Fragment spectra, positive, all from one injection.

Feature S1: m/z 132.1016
56.0564 (4)
59.0742 (3)
60.0802 (27) = C3H10N+ (C3H4O2 lost)
61.0819 (9)
73.0287 (50) = C3H5O2+ (C3H9N lost)
74.0340 (3)
86.0932 (3)
88.9350 (4)
132.1023 (100) = C6H14NO2+ (precursor)
Annotation: Composition C6H14NO2+; not identified further. Confidence 1.00. RT = 4.0 min.
Chance of each structure: 18% 2-formyloxyethyl(trimethyl)azanium, C[N+](C)(C)CCOC=O as [M]+ | 5% Beta-alanine betaine, C[N+](C)(C)CCC(=O)[O-] as [M+H]+ | 77% none of these

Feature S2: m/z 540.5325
57.0702 (32) = C4H9+
71.0846 (23) = C5H11+
88.0763 (50) = C4H10NO+
102.0906 (23) = C5H12NO+
256.2617 (94) = C16H34NO+
257.2654 (22)
283.2617 (84) = C18H35O2+
284.2961 (53) = C18H38NO+
311.2931 (100) = C20H39O2+
312.2971 (20)
Annotation: Composition C34H70NO3+; not identified further. Confidence 0.99. RT = 3.6 min

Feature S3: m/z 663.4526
57.0681 (5)
439.1976 (5)
495.2641 (28) = C30H40O4P+
496.2645 (10)
551.3295 (55) = C34H48O4P+
552.3271 (13)
607.3918 (100) = C38H56O4P+ (C4H8 lost)
608.3920 (53)
609.3915 (10)
663.4521 (87) = C42H64O4P+ (precursor)
Annotation: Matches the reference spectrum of Tris(2,4-di-tert-butylphenyl)phosphate. Formula C42H63O4P, ion [M+H]+, structure CC(C)(C)c1ccc(OP(=O)(Oc2ccc(C(C)(C)C)cc2C(C)(C)C)Oc2ccc(C(C)(C)C)cc2C(C)(C)C)c(C(C)(C)C)c1. RT = 3.8 min

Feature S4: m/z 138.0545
55.9344 (97)
65.0393 (98) = C5H5+ (C2H3NO2 lost)
66.0451 (43)
67.0548 (29) = C5H7+ (C2HNO2 lost)
78.0348 (56) = C5H4N+ (C2H4O2 lost)
79.0408 (100)
81.9393 (31)
92.0496 (31) = C6H6N+ (CH2O2 lost)
93.0571 (40)
94.0636 (47) = C6H8N+ (CO2 lost)
Annotation: Composition C7H8NO2+; not identified further. Confidence 1.00. RT = 4.0 min

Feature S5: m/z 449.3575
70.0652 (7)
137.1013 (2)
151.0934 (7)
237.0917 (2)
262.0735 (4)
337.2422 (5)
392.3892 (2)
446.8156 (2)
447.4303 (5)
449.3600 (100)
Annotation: No annotation. RT = 3.3 min

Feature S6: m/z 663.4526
108.0897 (1)
280.1365 (1)
439.2099 (3)
495.2642 (6) = C30H40O4P+
496.2665 (2)
551.3270 (8) = C34H48O4P+
552.3317 (2)
607.3900 (11) = C38H56O4P+ (C4H8 lost)
608.3973 (4)
663.4546 (100) = C42H64O4P+ (precursor)
Annotation: Level 3: C42H63O4P | [M+H]+ | Tris(2,4-di-tert-butylphenyl)phosphate or isomer | CC(C)(C)c1ccc(OP(=O)(Oc2ccc(C(C)(C)C)cc2C(C)(C)C)Oc2ccc(C(C)(C)C)cc2C(C)(C)C)c(C(C)(C)C)c1. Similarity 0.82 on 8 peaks. RT = 3.9 min

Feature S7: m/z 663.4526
439.2007 (13) = C26H32O4P+
495.2658 (28) = C30H40O4P+
496.2689 (13)
551.3256 (75) = C34H48O4P+
552.3287 (21)
553.3281 (7)
607.3916 (97) = C38H56O4P+ (C4H8 lost)
608.3919 (59)
609.3936 (22)
663.4563 (100) = C42H64O4P+ (precursor)
Annotation: C42H63O4P, seen as [M+H]+. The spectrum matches Tris(2,4-di-tert-butylphenyl)phosphate, CC(C)(C)c1ccc(OP(=O)(Oc2ccc(C(C)(C)C)cc2C(C)(C)C)Oc2ccc(C(C)(C)C)cc2C(C)(C)C)c(C(C)(C)C)c1 (MSI level 2). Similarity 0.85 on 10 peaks. RT = 3.8 min

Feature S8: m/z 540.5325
57.0691 (62) = C4H9+
71.0839 (70) = C5H11+
88.0754 (68) = C4H10NO+
256.2643 (90) = C16H34NO+
257.2648 (43)
283.2627 (65) = C18H35O2+
284.2934 (88) = C18H38NO+
285.2963 (42)
311.2917 (100) = C20H39O2+
312.2919 (48) = C19H38NO2+
Annotation: Composition C34H70NO3+; not identified further. Confidence 0.95. RT = 3.6 min

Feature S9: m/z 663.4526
327.0755 (6) = C18H16O4P+
439.1989 (5)
495.2631 (17) = C30H40O4P+
551.3278 (34) = C34H48O4P+
552.3298 (16)
553.3384 (5) = C34H50O4P+
607.3922 (100) = C38H56O4P+ (C4H8 lost)
608.3941 (46)
609.3942 (10)
663.4545 (91) = C42H64O4P+ (precursor)
Annotation: Formula C42H63O4P, ion [M+H]+. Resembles Tris(2,4-di-tert-butylphenyl)phosphate (CC(C)(C)c1ccc(OP(=O)(Oc2ccc(C(C)(C)C)cc2C(C)(C)C)Oc2ccc(C(C)(C)C)cc2C(C)(C)C)c(C(C)(C)C)c1) but not peak for peak; possibly an isomer. RT = 3.7 min

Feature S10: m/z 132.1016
58.0653 (58) = C3H8N+ (C3H6O2 lost)
59.0727 (59)
60.0809 (18) = C3H10N+ (C3H4O2 lost)
61.0814 (5)
73.0287 (29) = C3H5O2+ (C3H9N lost)
79.9407 (7)
90.9047 (10)
107.0536 (5)
117.0665 (5)
132.1017 (100) = C6H14NO2+ (precursor)
Annotation: Composition C6H14NO2+; not identified further. Confidence 1.00. RT = 4.5 min.
Chance of each structure for C6H13NO2 [M+H]+: 52% Beta-alanine betaine, C[N+](C)(C)CCC(=O)[O-] | 48% none of these

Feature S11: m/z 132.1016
58.0650 (100) = C3H8N+ (C3H6O2 lost)
59.0724 (74)
60.0806 (43) = C3H10N+ (C3H4O2 lost)
62.9278 (12)
73.0293 (28) = C3H5O2+ (C3H9N lost)
77.0380 (10)
79.9411 (7)
94.9446 (5)
104.9679 (7)
132.1009 (92) = C6H14NO2+ (precursor)
Annotation: Composition C6H14NO2+; not identified further. Confidence 1.00. RT = 4.4 min.
Chance of each structure for C6H13NO2 [M+H]+: 52% Beta-alanine betaine, C[N+](C)(C)CCC(=O)[O-] | 48% none of these

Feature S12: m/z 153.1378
55.0539 (82) = C4H7+ (C5H10N2 lost)
58.0660 (27) = C3H8N+ (C6H9N lost)
67.0524 (49) = C5H7+ (C4H10N2 lost)
68.0492 (48) = C4H6N+ (C5H11N lost)
69.0577 (43)
69.0698 (100) = C5H9+ (C4H8N2 lost)
96.0797 (98) = C6H10N+ (C3H7N lost)
98.0828 (66)
111.0887 (65)
120.0553 (28)
Annotation: Composition C9H17N2+; not identified further. Confidence 1.00. RT = 4.0 min

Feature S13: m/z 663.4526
439.1988 (5)
495.2683 (25) = C30H40O4P+
496.2685 (8)
551.3278 (38) = C34H48O4P+
552.3332 (17)
553.3265 (5)
607.3911 (100) = C38H56O4P+ (C4H8 lost)
608.4009 (41)
609.3989 (8) = C38H58O4P+ (C4H6 lost)
663.4558 (85) = C42H64O4P+ (precursor)
Annotation: Level 2: Tris(2,4-di-tert-butylphenyl)phosphate | C42H63O4P | [M+H]+ | CC(C)(C)c1ccc(OP(=O)(Oc2ccc(C(C)(C)C)cc2C(C)(C)C)Oc2ccc(C(C)(C)C)cc2C(C)(C)C)c(C(C)(C)C)c1. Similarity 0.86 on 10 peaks. RT = 3.7 min

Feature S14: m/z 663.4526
302.1524 (11)
439.1988 (17)
495.2672 (34) = C30H40O4P+
551.3292 (67) = C34H48O4P+
552.3290 (19)
553.3312 (11)
607.3923 (100) = C38H56O4P+ (C4H8 lost)
608.3928 (69)
609.3995 (12) = C38H58O4P+ (C4H6 lost)
663.4548 (88) = C42H64O4P+ (precursor)
Annotation: Level 3: C42H63O4P | [M+H]+ | Tris(2,4-di-tert-butylphenyl)phosphate or isomer | CC(C)(C)c1ccc(OP(=O)(Oc2ccc(C(C)(C)C)cc2C(C)(C)C)Oc2ccc(C(C)(C)C)cc2C(C)(C)C)c(C(C)(C)C)c1. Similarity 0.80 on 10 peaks. RT = 3.9 min

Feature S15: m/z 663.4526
495.2685 (4) = C30H40O4P+
496.2639 (1)
508.0037 (1)
551.3242 (5) = C34H48O4P+
552.3464 (1)
607.3926 (15) = C38H56O4P+ (C4H8 lost)
608.3947 (6)
608.4350 (1)
609.4020 (1) = C38H58O4P+ (C4H6 lost)
663.4553 (100) = C42H64O4P+ (precursor)
Annotation: Formula C42H63O4P, ion [M+H]+. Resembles Tris(2,4-di-tert-butylphenyl)phosphate (CC(C)(C)c1ccc(OP(=O)(Oc2ccc(C(C)(C)C)cc2C(C)(C)C)Oc2ccc(C(C)(C)C)cc2C(C)(C)C)c(C(C)(C)C)c1) but not peak for peak; possibly an isomer. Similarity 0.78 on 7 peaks. RT = 3.7 min

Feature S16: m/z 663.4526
57.0686 (10)
439.2103 (7)
495.2662 (41) = C30H40O4P+
496.2740 (12)
551.3273 (55) = C34H48O4P+
552.3249 (21)
553.3288 (17)
607.3867 (100) = C38H56O4P+ (C4H8 lost)
608.3911 (49)
663.4530 (90) = C42H64O4P+ (precursor)
Annotation: Tentative: Tris(2,4-di-tert-butylphenyl)phosphate (C42H63O4P, [M+H]+), CC(C)(C)c1ccc(OP(=O)(Oc2ccc(C(C)(C)C)cc2C(C)(C)C)Oc2ccc(C(C)(C)C)cc2C(C)(C)C)c(C(C)(C)C)c1, or a close isomer. RT = 3.9 min

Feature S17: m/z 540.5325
57.0699 (33) = C4H9+
70.0648 (23) = C4H8N+
71.0861 (19) = C5H11+
88.0750 (26) = C4H10NO+
256.2617 (83) = C16H34NO+
257.2612 (20)
283.2635 (42) = C18H35O2+
284.2943 (72) = C18H38NO+
311.2914 (100) = C20H39O2+
312.2939 (23)
Annotation: Composition C34H70NO3+; not identified further. Confidence 0.99. RT = 3.5 min

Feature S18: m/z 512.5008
88.0761 (3) = C4H10NO+
102.0925 (3) = C5H12NO+
228.2284 (3)
256.2634 (22) = C16H34NO+
257.2709 (4)
258.2640 (2)
283.2599 (18) = C18H35O2+
284.2626 (5)
491.2384 (2)
512.5031 (100) = C32H66NO3+ (precursor)
Annotation: Composition C32H66NO3+; not identified further. Confidence 0.99. RT = 3.2 min

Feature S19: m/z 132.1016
54.9449 (8)
55.0177 (6) = C3H3O+ (C3H11NO lost)
58.0650 (100) = C3H8N+ (C3H6O2 lost)
59.0737 (75)
60.0815 (12) = C3H10N+ (C3H4O2 lost)
61.0813 (4)
73.0289 (22) = C3H5O2+ (C3H9N lost)
74.0308 (8)
107.0534 (11)
132.1024 (65) = C6H14NO2+ (precursor)
Annotation: Composition C6H14NO2+; not identified further. Confidence 1.00. RT = 4.3 min.
Chance of each structure for C6H13NO2 [M+H]+: 52% Beta-alanine betaine, C[N+](C)(C)CCC(=O)[O-] | 48% none of these

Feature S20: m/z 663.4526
57.0700 (18)
383.1409 (13) = C22H24O4P+
439.2051 (51) = C26H32O4P+
440.2050 (15)
495.2671 (100) = C30H40O4P+
496.2718 (44)
497.2719 (6)
551.3293 (15) = C34H48O4P+
552.3286 (8)
Annotation: Tentative: Tris(2,4-di-tert-butylphenyl)phosphate (C42H63O4P, [M+H]+), CC(C)(C)c1ccc(OP(=O)(Oc2ccc(C(C)(C)C)cc2C(C)(C)C)Oc2ccc(C(C)(C)C)cc2C(C)(C)C)c(C(C)(C)C)c1, or a close isomer. RT = 3.7 min

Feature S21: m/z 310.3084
59.0462 (2)
60.0811 (3) = C3H10N+
72.0811 (6) = C4H10N+
73.0259 (1)
73.0820 (1)
81.0699 (1) = C6H9+
85.0970 (2)
98.0541 (2)
310.3098 (100) = C20H40NO+ (precursor)
Annotation: C20H40NO+; most likely C20H39NO as [M+H]+. No structure assigned. Confidence 0.96. RT = 3.4 min.
Chance of each structure for C20H39NO [M+H]+: 44% 1-Hexadecanoylpyrrolidine, CCCCCCCCCCCCCCCC(=O)N1CCCC1 | 56% none of these

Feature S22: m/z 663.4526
57.0692 (9)
439.1998 (14) = C26H32O4P+
495.2635 (33) = C30H40O4P+
551.3264 (55) = C34H48O4P+
552.3322 (11)
553.3393 (8) = C34H50O4P+
607.3889 (100) = C38H56O4P+ (C4H8 lost)
608.3961 (45)
609.3987 (6)
663.4544 (96) = C42H64O4P+ (precursor)
Annotation: Tentative: Tris(2,4-di-tert-butylphenyl)phosphate (C42H63O4P, [M+H]+), CC(C)(C)c1ccc(OP(=O)(Oc2ccc(C(C)(C)C)cc2C(C)(C)C)Oc2ccc(C(C)(C)C)cc2C(C)(C)C)c(C(C)(C)C)c1, or a close isomer. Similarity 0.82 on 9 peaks. RT = 3.7 min

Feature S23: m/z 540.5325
59.0483 (3) = C3H7O+
71.0813 (4)
88.0771 (2)
102.0895 (2) = C5H12NO+
109.1070 (2)
256.2622 (14) = C16H34NO+
283.2613 (4) = C18H35O2+
284.2929 (11) = C18H38NO+
311.2936 (9) = C20H39O2+
540.5333 (100) = C34H70NO3+ (precursor)
Annotation: Composition C34H70NO3+; not identified further. Confidence 0.99. RT = 3.5 min

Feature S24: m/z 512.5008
57.0688 (35) = C4H9+
70.0641 (40)
71.0844 (54) = C5H11+
85.1025 (23) = C6H13+
88.0767 (64)
102.0913 (21)
256.2625 (69) = C16H34NO+
257.2727 (18)
283.2625 (100) = C18H35O2+
284.2570 (24) = C17H34NO2+
Annotation: Composition C32H66NO3+; not identified further. Likely class: Fatty Acyls. Confidence 0.99. RT = 3.1 min

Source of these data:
Source: Antarctic bacteria
Acquired on: Agilent QTOF
Sample: medium: SCA; treatment: sodium nitroprusside (SNP)
Data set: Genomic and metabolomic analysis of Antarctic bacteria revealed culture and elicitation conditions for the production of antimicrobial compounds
